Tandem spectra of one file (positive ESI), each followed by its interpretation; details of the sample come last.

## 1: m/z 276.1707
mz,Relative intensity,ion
134.097,52,C9H12N+
146.059,49,C9H8NO+
147.068,394,C9H9NO+•
147.076,87,
160.076,64,C10H10NO+
161.083,199,C10H11NO+•
162.091,999,C10H12NO+
162.099,190,
162.116,56,
173.084,74,
176.107,264,C11H14NO+
176.116,53,
188.107,169,C12H14NO+ (C3H8N2O lost)
219.148,75,C13H19N2O+ (C2H3NO lost)
Call: Likely formula C15H21N3O2 ([M+H]+, ion C15H22N3O2+).
Structure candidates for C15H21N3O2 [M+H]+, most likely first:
- Physostigmine, CNC(=O)Oc1ccc2c(c1)C1(C)CCN(C)C1N2C (0.13)
- none of these (0.87)

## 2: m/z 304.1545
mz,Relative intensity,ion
103.054,476,C8H7+
103.061,61,
110.060,45,C6H8NO+
110.097,199,C7H12N+
121.065,360,C8H9O+
121.072,49,
138.091,999,C8H12NO+
138.099,142,
138.119,52,
156.102,235,C8H14NO2+
156.110,42,
304.154,72,C17H22NO4+ precursor
Call: Likely formula C17H21NO4 ([M+H]+, ion C17H22NO4+).
Structure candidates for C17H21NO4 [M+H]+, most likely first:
- CN1C2CC(OC(=O)C(O)Cc3ccccc3)CC1C1OC12 (0.05)
- CN1CCC(OC(=O)C(CO)c2ccccc2)CC1C1=CO1 (0.04)
- CN1C2CC3CC1C(O3)C2OC(=O)C(CO)c1ccccc1 (in silico) (0.04)
- none of these (0.87)

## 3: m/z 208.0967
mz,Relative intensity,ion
103.054,374,C8H7+
103.060,149,
105.070,562,C8H9+
107.049,298,C7H7O+
107.056,67,
118.041,166,C8H6O+•
119.049,234,C8H7O+ (C3H7NO2 lost)
120.056,163,C8H8O+•
121.064,337,C8H9O+ (C3H5NO2 lost)
122.072,88,
131.049,88,C9H7O+ (C2H7NO2 lost)
132.056,91,
133.064,271,C9H9O+ (C2H5NO2 lost)
134.060,160,
134.072,437,C9H10O+•
134.080,70,
135.044,487,C8H7O2+ (C3H7NO lost)
135.080,114,C9H11O+ (C2H3NO2 lost)
146.060,65,
149.059,99,C9H9O2+ (C2H5NO lost)
150.067,999,C9H10O2+•
150.074,184,
163.075,234,C10H11O2+ (CH3NO lost)
165.091,717,C10H13O2+ (HNCO lost)
165.098,97,
179.070,61,C10H11O3+ (CH3N lost)
190.086,94,C11H12NO2+ (H2O lost)
192.065,72,C10H10NO3+ (CH4 lost)
Call: C11H13NO3, [M+H]+: Corydaldine or an isomer (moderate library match). COc1cc2c(cc1OC)C(=O)NCC2. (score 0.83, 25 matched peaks).
